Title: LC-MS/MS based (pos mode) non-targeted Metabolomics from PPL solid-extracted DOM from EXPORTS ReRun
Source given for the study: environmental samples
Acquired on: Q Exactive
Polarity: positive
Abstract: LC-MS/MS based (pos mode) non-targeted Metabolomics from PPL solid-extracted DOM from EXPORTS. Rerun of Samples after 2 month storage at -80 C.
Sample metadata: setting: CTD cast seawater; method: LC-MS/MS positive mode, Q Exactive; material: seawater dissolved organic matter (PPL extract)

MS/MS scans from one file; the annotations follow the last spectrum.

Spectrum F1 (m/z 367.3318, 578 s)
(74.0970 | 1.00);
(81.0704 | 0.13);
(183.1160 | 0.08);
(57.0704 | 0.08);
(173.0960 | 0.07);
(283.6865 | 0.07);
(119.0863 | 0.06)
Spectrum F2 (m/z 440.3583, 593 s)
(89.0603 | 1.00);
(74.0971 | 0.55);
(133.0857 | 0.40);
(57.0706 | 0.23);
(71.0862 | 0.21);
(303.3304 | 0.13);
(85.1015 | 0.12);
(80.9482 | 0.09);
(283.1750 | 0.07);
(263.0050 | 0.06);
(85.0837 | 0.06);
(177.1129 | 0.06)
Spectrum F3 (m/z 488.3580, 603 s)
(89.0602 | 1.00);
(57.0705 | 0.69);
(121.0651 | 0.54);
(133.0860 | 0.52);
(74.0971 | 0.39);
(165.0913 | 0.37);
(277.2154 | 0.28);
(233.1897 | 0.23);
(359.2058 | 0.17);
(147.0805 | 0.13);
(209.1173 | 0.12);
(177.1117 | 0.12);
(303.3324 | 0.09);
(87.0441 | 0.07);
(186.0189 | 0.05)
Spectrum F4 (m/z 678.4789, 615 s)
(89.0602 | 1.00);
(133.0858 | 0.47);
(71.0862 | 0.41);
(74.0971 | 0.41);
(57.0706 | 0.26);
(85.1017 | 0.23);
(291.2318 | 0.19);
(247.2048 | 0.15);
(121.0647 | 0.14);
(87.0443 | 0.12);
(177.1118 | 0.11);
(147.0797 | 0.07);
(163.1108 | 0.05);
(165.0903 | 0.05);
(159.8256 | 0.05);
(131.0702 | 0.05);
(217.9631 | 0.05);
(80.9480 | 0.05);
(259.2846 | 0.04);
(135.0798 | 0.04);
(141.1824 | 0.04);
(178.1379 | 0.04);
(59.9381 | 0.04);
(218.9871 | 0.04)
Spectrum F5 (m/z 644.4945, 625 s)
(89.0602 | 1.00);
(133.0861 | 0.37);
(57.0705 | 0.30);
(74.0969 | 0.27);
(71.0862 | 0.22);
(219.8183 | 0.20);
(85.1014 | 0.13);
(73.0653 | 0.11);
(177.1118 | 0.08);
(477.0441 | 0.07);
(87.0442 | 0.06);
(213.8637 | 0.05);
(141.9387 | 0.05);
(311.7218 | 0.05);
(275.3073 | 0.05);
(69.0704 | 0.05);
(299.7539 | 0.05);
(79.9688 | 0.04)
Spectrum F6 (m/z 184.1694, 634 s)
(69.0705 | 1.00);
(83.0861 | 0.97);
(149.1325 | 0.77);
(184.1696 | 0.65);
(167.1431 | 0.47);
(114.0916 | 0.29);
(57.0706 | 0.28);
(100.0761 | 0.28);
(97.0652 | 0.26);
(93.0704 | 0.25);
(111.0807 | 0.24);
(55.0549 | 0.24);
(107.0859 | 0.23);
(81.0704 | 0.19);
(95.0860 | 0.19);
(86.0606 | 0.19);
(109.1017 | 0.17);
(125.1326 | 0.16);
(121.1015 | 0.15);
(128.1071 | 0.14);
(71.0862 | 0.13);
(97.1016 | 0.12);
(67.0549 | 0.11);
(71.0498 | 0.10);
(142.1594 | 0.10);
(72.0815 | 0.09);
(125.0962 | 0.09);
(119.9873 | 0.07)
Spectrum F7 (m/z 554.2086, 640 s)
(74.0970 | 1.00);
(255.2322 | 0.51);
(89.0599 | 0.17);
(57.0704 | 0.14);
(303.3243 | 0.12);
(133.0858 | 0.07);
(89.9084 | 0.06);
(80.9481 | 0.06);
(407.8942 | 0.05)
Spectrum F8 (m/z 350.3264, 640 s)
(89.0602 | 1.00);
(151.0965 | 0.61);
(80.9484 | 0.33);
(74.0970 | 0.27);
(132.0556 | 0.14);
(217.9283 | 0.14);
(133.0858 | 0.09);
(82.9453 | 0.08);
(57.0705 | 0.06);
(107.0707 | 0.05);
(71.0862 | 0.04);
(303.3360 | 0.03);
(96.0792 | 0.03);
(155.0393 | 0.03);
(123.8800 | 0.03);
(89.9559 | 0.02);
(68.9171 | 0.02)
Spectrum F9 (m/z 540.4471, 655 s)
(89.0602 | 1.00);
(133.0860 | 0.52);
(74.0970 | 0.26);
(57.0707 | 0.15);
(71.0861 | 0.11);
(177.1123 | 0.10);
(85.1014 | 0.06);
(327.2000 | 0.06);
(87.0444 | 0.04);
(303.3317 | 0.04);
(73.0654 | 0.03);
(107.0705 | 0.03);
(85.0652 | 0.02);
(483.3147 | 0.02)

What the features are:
F1 (367.3318): Composition C22H43N2O2+; not identified further.
Assigned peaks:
  57.0704: C4H9+
  74.0970: C4H12N+
  81.0704: C6H9+
  119.0863: C9H11+
  173.0960: C12H13O+
F2 (440.3583): Composition C22H50NO7+; not identified further. Class: Organooxygen compounds.
Assigned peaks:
  57.0706: C4H9+
  71.0862: C5H11+
  85.1015: C6H13+
  89.0603: C4H9O2+
  133.0857: C6H13O3+
  177.1129: C8H17O4+
  283.1750: C12H27O7+
F3 (488.3580): Composition C26H50NO7+; not identified further. Class: Benzene and substituted derivatives.
Assigned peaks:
  57.0705: C4H9+
  87.0441: C4H7O2+
  121.0651: C8H9O+
  147.0805: C10H11O+
  165.0913: C10H13O2+
  209.1173: C12H17O3+
  233.1897: C16H25O+
F4 (678.4789): Composition C35H68NO11+; not identified further.
Assigned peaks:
  57.0706: C4H9+
  71.0862: C5H11+
  85.1017: C6H13+
  87.0443: C4H7O2+
  89.0602: C4H9O2+
  121.0647: C8H9O+
  131.0702: C6H11O3+
  133.0858: C6H13O3+
  135.0798: C9H11O+
  177.1118: C8H17O4+
  291.2318: C19H31O2+
F5 (644.4945): Composition C32H70NO11+; not identified further. Class: Organooxygen compounds.
Assigned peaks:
  57.0705: C4H9+
  69.0704: C5H9+
  71.0862: C5H11+
  73.0653: C4H9O+
  85.1014: C6H13+
  87.0442: C4H7O2+
  89.0602: C4H9O2+
  133.0861: C6H13O3+
  177.1118: C8H17O4+
F6 (184.1694): Composition C11H22NO+; not identified further.
Assigned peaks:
  55.0549: C4H7+
  57.0706: C4H9+
  67.0549: C5H7+
  69.0705: C5H9+
  71.0498: C4H7O+
  71.0862: C5H11+
  72.0815: C4H10N+
  81.0704: C6H9+
  83.0861: C6H11+
  86.0606: C4H8NO+ (loss of C7H14)
  93.0704: C7H9+ (loss of C4H13NO)
  95.0860: C7H11+ (loss of C4H11NO)
  97.0652: C6H9O+ (loss of C5H13N)
  97.1016: C7H13+ (loss of C4H9NO)
  100.0761: C5H10NO+ (loss of C6H12)
  107.0859: C8H11+ (loss of C3H11NO)
  109.1017: C8H13+ (loss of C3H9NO)
  111.0807: C7H11O+ (loss of C4H11N)
  114.0916: C6H12NO+ (loss of C5H10)
  121.1015: C9H13+ (loss of C2H9NO)
  125.0962: C8H13O+ (loss of C3H9N)
  125.1326: C9H17+ (loss of C2H5NO)
  128.1071: C7H14NO+ (loss of C4H8)
  142.1594: C9H20N+ (loss of C2H2O)
  149.1325: C11H17+ (loss of H2O + NH3)
  167.1431: C11H19O+ (loss of NH3)
  184.1696: C11H22NO+ precursor
F7 (554.2086): Composition C35H33KNO3+; not identified further. Another ion of the same compound would help confirm this.
Assigned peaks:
  57.0704: C4H9+
  74.0970: C4H12N+
F8 (350.3264): Composition C19H44NO4+; not identified further. Class: Organooxygen compounds.
Assigned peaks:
  57.0705: C4H9+
  71.0862: C5H11+
  107.0707: C4H11O3+
  151.0965: C6H15O4+
F9 (540.4471): Composition C28H62NO8+; not identified further.
Assigned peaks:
  57.0707: C4H9+
  71.0861: C5H11+
  85.1014: C6H13+
  87.0444: C4H7O2+
